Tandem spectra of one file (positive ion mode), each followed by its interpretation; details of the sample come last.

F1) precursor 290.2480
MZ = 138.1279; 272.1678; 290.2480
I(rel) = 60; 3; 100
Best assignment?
Composition C19H32NO+; not identified further. RT = 7.0 min.
Peak formulas, by exact mass: 138.1279 C9H16N+; 290.2480 precursor

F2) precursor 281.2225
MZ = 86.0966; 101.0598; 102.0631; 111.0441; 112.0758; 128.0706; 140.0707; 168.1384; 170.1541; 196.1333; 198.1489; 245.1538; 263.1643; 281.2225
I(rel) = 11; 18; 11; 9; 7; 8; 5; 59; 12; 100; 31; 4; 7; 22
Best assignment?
C16H29N2O2+; most likely C16H28N2O2 as [M+H]+. No structure assigned. RT = 7.1 min.
Chance of each structure for C16H28N2O2 [M+H]+: 0.19 3-methyl-1,5-di(piperidin-1-yl)pentane-1,5-dione, CC(CC(=O)N1CCCCC1)CC(=O)N1CCCCC1; 0.12 1,6-di(piperidin-1-yl)hexane-1,6-dione, O=C(CCCCC(=O)N1CCCCC1)N1CCCCC1; 0.69 other
Peak formulas, by exact mass: 86.0966 C5H12N+; 101.0598 C5H9O2+; 111.0441 C6H7O2+; 112.0758 C6H10NO+; 128.0706 C6H10NO2+; 140.0707 C7H10NO2+; 168.1384 C10H18NO+; 170.1541 C10H20NO+; 196.1333 C11H18NO2+ loss of C5H11N; 198.1489 C11H20NO2+ loss of C5H9N; 281.2225 precursor

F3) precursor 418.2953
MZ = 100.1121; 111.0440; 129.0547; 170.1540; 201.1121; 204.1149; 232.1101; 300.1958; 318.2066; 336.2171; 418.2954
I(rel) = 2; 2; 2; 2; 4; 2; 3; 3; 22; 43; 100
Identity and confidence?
Composition C25H40NO4+; not identified further. RT = 7.1 min.
Peak formulas, by exact mass: 100.1121 C6H14N+; 111.0440 C6H7O2+; 129.0547 C6H9O3+; 170.1540 C10H20NO+; 201.1121 C10H17O4+; 300.1958 C19H26NO2+; 318.2066 C19H28NO3+; 336.2171 C19H30NO4+ loss of C6H10; 418.2954 precursor

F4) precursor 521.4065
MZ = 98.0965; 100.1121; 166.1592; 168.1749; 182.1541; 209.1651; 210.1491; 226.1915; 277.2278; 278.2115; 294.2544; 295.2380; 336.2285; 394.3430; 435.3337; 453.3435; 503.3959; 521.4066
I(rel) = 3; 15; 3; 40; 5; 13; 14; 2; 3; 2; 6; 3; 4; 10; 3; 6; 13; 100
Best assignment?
C29H53N4O4+; most likely C29H52N4O4 as [M+H]+. No structure assigned. RT = 7.1 min.
Peak formulas, by exact mass: 98.0965 C6H12N+; 100.1121 C6H14N+; 166.1592 C11H20N+; 168.1749 C11H22N+; 182.1541 C11H20NO+; 209.1651 C12H21N2O+; 210.1491 C12H20NO2+; 226.1915 C12H24N3O+; 277.2278 C17H29N2O+; 278.2115 C17H28NO2+; 294.2544 C17H32N3O+; 295.2380 C17H31N2O2+; 336.2285 C18H30N3O3+; 394.3430 C23H44N3O2+; 435.3337 C24H43N4O3+ loss of C5H10O; 453.3435 C24H45N4O4+ loss of C5H8; 503.3959 C29H51N4O3+ loss of H2O; 521.4066 precursor

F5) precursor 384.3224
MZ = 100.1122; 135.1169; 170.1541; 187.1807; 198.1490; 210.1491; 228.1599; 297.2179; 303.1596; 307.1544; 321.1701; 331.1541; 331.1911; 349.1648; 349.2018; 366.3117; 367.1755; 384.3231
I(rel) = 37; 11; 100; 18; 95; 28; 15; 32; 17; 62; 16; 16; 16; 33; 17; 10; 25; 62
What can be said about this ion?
C21H42N3O3+; most likely C21H41N3O3 as [M+H]+. No structure assigned. RT = 7.1 min.
Peak formulas, by exact mass: 100.1122 C6H14N+; 135.1169 C10H15+; 170.1541 C10H20NO+; 187.1807 C10H23N2O+; 198.1490 C11H20NO2+; 210.1491 C12H20NO2+; 228.1599 C12H22NO3+; 297.2179 C16H29N2O3+ loss of C5H13N; 366.3117 C21H40N3O2+ loss of H2O; 384.3231 precursor

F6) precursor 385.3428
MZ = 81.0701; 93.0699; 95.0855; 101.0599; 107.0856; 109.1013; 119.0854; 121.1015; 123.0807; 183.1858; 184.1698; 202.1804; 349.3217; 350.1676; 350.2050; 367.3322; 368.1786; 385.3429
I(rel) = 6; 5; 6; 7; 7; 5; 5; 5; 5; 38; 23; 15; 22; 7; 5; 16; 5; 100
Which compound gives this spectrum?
Best ion formula, uncertain: C22H45N2O3+. RT = 7.3 min.
Peak formulas, by exact mass: 81.0701 C6H9+; 93.0699 C7H9+; 95.0855 C7H11+; 101.0599 C5H9O2+; 107.0856 C8H11+; 109.1013 C8H13+; 119.0854 C9H11+; 121.1015 C9H13+; 123.0807 C8H11O+; 183.1858 C11H23N2+; 184.1698 C11H22NO+; 202.1804 C11H24NO2+; 349.3217 C22H41N2O+ loss of 2 H2O; 367.3322 C22H43N2O2+ loss of H2O; 385.3429 precursor

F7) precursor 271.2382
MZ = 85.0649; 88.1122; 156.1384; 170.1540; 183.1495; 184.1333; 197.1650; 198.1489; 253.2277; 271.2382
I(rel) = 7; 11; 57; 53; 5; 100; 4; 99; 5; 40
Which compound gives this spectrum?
C15H31N2O2+; most likely C15H30N2O2 as [M+H]+. No structure assigned. RT = 7.4 min.
Chance of each structure for C15H30N2O2 [M+H]+: 0.15 CCCCCNC(=O)CCCCC(=O)NCCCC (in silico); 0.85 other
Peak formulas, by exact mass: 85.0649 C5H9O+; 88.1122 C5H14N+; 156.1384 C9H18NO+; 170.1540 C10H20NO+; 183.1495 C10H19N2O+ loss of C5H12O; 184.1333 C10H18NO2+ loss of C5H13N; 197.1650 C11H21N2O+ loss of C4H10O; 198.1489 C11H20NO2+ loss of C4H11N; 253.2277 C15H29N2O+ loss of H2O; 271.2382 precursor

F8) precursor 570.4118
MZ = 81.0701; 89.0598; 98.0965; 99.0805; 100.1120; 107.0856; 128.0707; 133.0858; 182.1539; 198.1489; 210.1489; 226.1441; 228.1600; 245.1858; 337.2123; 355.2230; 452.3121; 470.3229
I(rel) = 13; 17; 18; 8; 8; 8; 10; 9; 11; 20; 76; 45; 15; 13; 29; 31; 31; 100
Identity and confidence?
Composition C30H56N3O7+; not identified further. RT = 7.4 min.
Peak formulas, by exact mass: 81.0701 C6H9+; 98.0965 C6H12N+; 99.0805 C6H11O+; 100.1120 C6H14N+; 107.0856 C8H11+; 128.0707 C6H10NO2+; 182.1539 C11H20NO+; 198.1489 C11H20NO2+; 210.1489 C12H20NO2+; 226.1441 C12H20NO3+; 228.1600 C12H22NO3+; 245.1858 C12H25N2O3+; 337.2123 C18H29N2O4+; 355.2230 C18H31N2O5+; 452.3121 C24H42N3O5+; 470.3229 C24H44N3O6+

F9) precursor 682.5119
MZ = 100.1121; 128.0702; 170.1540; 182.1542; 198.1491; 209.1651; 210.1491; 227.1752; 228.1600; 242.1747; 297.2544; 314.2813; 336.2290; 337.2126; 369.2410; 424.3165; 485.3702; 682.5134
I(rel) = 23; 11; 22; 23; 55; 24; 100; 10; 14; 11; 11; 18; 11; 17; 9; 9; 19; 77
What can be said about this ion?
C36H68N5O7+; most likely C36H67N5O7 as [M+H]+. No structure assigned. RT = 7.4 min.
Peak formulas, by exact mass: 100.1121 C6H14N+; 128.0702 C6H10NO2+; 170.1540 C10H20NO+; 182.1542 C11H20NO+; 198.1491 C11H20NO2+; 209.1651 C12H21N2O+; 210.1491 C12H20NO2+; 227.1752 C12H23N2O2+; 228.1600 C12H22NO3+; 242.1747 C13H24NO3+; 297.2544 C17H33N2O2+; 314.2813 C17H36N3O2+; 336.2290 C18H30N3O3+; 337.2126 C18H29N2O4+; 424.3165 C23H42N3O4+; 485.3702 C25H49N4O5+; 682.5134 precursor

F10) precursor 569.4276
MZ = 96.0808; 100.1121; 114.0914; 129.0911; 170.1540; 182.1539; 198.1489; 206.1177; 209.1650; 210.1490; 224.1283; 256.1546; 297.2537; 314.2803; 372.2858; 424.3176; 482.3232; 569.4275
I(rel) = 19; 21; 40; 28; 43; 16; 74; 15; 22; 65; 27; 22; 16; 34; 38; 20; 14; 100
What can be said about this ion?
C30H57N4O6+; most likely C30H56N4O6 as [M+H]+. No structure assigned. Likely class: Fatty Acyls. RT = 7.4 min.
Peak formulas, by exact mass: 96.0808 C6H10N+; 100.1121 C6H14N+; 114.0914 C6H12NO+; 129.0911 C7H13O2+; 170.1540 C10H20NO+; 182.1539 C11H20NO+; 198.1489 C11H20NO2+; 206.1177 C12H16NO2+; 209.1650 C12H21N2O+; 210.1490 C12H20NO2+; 224.1283 C12H18NO3+; 256.1546 C13H22NO4+; 297.2537 C17H33N2O2+; 314.2803 C17H36N3O2+; 372.2858 C19H38N3O4+; 424.3176 C23H42N3O4+; 482.3232 C25H44N3O6+ loss of C5H13N; 569.4275 precursor

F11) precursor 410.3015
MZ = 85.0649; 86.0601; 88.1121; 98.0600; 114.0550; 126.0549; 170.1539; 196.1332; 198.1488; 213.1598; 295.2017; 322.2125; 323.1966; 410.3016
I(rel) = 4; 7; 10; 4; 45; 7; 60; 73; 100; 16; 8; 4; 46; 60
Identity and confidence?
C22H40N3O4+; most likely C22H39N3O4 as [M+H]+. No structure assigned. RT = 7.5 min.
Peak formulas, by exact mass: 85.0649 C5H9O+; 86.0601 C4H8NO+; 88.1121 C5H14N+; 98.0600 C5H8NO+; 114.0550 C5H8NO2+; 126.0549 C6H8NO2+; 170.1539 C10H20NO+; 196.1332 C11H18NO2+; 198.1488 C11H20NO2+; 213.1598 C11H21N2O2+; 295.2017 C16H27N2O3+; 322.2125 C17H28N3O3+ loss of C5H12O; 323.1966 C17H27N2O4+ loss of C5H13N; 410.3016 precursor

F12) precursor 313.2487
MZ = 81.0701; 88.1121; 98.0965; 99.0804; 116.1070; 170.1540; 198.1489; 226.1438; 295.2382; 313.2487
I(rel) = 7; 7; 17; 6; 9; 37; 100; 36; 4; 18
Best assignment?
C17H33N2O3+; most likely C17H32N2O3 as [M+H]+. No structure assigned. RT = 7.5 min.
Chance of each structure for C17H32N2O3 [M+H]+: 0.11 CCCCCNC(=O)CCCCC(=O)NCCCCCC=O (in silico); 0.89 other
Peak formulas, by exact mass: 81.0701 C6H9+; 88.1121 C5H14N+; 98.0965 C6H12N+; 99.0804 C6H11O+; 116.1070 C6H14NO+; 170.1540 C10H20NO+; 198.1489 C11H20NO2+; 226.1438 C12H20NO3+ loss of C5H13N; 295.2382 C17H31N2O2+ loss of H2O; 313.2487 precursor

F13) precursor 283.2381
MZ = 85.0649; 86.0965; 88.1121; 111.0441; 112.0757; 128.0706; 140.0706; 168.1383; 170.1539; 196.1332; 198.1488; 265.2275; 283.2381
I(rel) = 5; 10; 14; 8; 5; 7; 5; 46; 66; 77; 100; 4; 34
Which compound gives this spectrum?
Composition C16H31N2O2+; not identified further. RT = 7.6 min.
Peak formulas, by exact mass: 85.0649 C5H9O+; 86.0965 C5H12N+; 88.1121 C5H14N+; 111.0441 C6H7O2+; 112.0757 C6H10NO+; 128.0706 C6H10NO2+; 140.0706 C7H10NO2+; 168.1383 C10H18NO+; 170.1539 C10H20NO+; 196.1332 C11H18NO2+ loss of C5H13N; 198.1488 C11H20NO2+ loss of C5H11N; 265.2275 C16H29N2O+ loss of H2O; 283.2381 precursor

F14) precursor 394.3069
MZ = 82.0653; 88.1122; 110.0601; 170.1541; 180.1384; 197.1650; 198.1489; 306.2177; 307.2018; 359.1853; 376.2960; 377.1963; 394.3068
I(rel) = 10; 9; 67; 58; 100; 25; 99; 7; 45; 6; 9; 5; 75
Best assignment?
Composition C22H40N3O3+; not identified further. RT = 7.8 min.
Peak formulas, by exact mass: 82.0653 C5H8N+; 88.1122 C5H14N+; 110.0601 C6H8NO+; 170.1541 C10H20NO+; 180.1384 C11H18NO+; 197.1650 C11H21N2O+; 198.1489 C11H20NO2+; 306.2177 C17H28N3O2+ loss of C5H12O; 307.2018 C17H27N2O3+ loss of C5H13N; 376.2960 C22H38N3O2+ loss of H2O; 394.3068 precursor

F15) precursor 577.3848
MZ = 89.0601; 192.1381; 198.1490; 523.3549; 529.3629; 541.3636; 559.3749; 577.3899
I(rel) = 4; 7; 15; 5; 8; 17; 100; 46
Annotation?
Best ion formula, uncertain: C32H53N2O7+. RT = 7.9 min.
Peak formulas, by exact mass: 192.1381 C12H18NO+; 198.1490 C11H20NO2+; 523.3549 C32H47N2O4+ loss of 3 H2O; 529.3629 C31H49N2O5+ loss of CH4O2; 541.3636 C32H49N2O5+ loss of 2 H2O; 559.3749 C32H51N2O6+ loss of H2O; 577.3899 precursor

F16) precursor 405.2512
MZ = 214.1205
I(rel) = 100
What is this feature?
Composition C24H34N2NaO2+; not identified further. RT = 8.0 min.
Peak formulas, by exact mass: 214.1205 C12H17NNaO+

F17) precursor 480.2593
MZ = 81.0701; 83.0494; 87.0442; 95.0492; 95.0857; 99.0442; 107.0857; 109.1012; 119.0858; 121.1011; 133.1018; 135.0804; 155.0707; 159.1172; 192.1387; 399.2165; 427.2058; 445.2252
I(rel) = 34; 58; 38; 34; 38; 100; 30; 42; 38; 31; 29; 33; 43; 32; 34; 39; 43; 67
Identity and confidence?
Composition C25H38NO8+; not identified further. RT = 8.0 min.
Peak formulas, by exact mass: 81.0701 C6H9+; 83.0494 C5H7O+; 87.0442 C4H7O2+; 95.0492 C6H7O+; 95.0857 C7H11+; 99.0442 C5H7O2+; 107.0857 C8H11+; 109.1012 C8H13+; 119.0858 C9H11+; 121.1011 C9H13+; 133.1018 C10H13+; 135.0804 C9H11O+; 155.0707 C8H11O3+; 159.1172 C12H15+; 192.1387 C12H18NO+; 399.2165 C24H31O5+ loss of CH7NO3

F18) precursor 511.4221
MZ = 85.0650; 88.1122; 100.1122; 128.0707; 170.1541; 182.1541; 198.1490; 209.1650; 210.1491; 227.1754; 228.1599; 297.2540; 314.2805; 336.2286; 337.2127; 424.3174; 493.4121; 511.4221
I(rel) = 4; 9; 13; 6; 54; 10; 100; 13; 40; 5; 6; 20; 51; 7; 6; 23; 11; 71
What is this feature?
C28H55N4O4+; most likely C28H54N4O4 as [M+H]+. No structure assigned. RT = 8.1 min.
Chance of each structure for C28H54N4O4 [M+H]+: 0.17 CCCCCNC(=O)CCCCC(=O)NCCCCCCNC(=O)CCCCC(=O)NCCCCC (in silico); 0.83 other
Peak formulas, by exact mass: 85.0650 C5H9O+; 88.1122 C5H14N+; 100.1122 C6H14N+; 128.0707 C6H10NO2+; 170.1541 C10H20NO+; 182.1541 C11H20NO+; 198.1490 C11H20NO2+; 209.1650 C12H21N2O+; 210.1491 C12H20NO2+; 227.1754 C12H23N2O2+; 228.1599 C12H22NO3+; 297.2540 C17H33N2O2+; 314.2805 C17H36N3O2+; 424.3174 C23H42N3O4+ loss of C5H13N; 493.4121 C28H53N4O3+ loss of H2O; 511.4221 precursor

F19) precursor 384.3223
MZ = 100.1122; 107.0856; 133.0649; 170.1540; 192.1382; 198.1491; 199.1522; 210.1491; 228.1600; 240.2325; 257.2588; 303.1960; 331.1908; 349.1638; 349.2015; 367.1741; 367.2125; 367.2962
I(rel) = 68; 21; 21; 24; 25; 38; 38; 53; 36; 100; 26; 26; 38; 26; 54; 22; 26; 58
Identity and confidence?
Best ion formula, uncertain: C21H42N3O3+. RT = 8.3 min.
Peak formulas, by exact mass: 100.1122 C6H14N+; 107.0856 C8H11+; 133.0649 C9H9O+; 170.1540 C10H20NO+; 192.1382 C12H18NO+; 198.1491 C11H20NO2+; 210.1491 C12H20NO2+; 228.1600 C12H22NO3+; 240.2325 C15H30NO+; 257.2588 C15H33N2O+; 367.2962 C21H39N2O3+ loss of NH3

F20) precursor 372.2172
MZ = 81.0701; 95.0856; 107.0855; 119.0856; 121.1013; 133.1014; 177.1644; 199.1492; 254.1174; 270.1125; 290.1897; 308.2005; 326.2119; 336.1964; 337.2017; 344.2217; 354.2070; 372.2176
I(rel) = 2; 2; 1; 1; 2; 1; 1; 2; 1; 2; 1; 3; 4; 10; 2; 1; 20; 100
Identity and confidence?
Composition C22H30NO4+; not identified further. RT = 8.4 min.
Peak formulas, by exact mass: 81.0701 C6H9+; 95.0856 C7H11+; 107.0855 C8H11+; 119.0856 C9H11+; 121.1013 C9H13+; 133.1014 C10H13+; 177.1644 C13H21+; 199.1492 C15H19+; 254.1174 C16H16NO2+; 270.1125 C16H16NO3+; 290.1897 C21H24N+ loss of CH6O4; 308.2005 C21H26NO+ loss of CH2O2 + H2O; 326.2119 C21H28NO2+ loss of CH2O2; 336.1964 C22H26NO2+ loss of 2 H2O; 344.2217 C21H30NO3+ loss of CO; 354.2070 C22H28NO3+ loss of H2O; 372.2176 precursor

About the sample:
Source given for the study: environmental samples
Acquired on: Q Exactive
Study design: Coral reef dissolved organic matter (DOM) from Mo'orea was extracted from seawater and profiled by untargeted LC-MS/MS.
Material: seawater DOM (PPL extract)
Setting: coral reef, Mo'orea
Method: Q Exactive LC-MS/MS, PPL extract
Data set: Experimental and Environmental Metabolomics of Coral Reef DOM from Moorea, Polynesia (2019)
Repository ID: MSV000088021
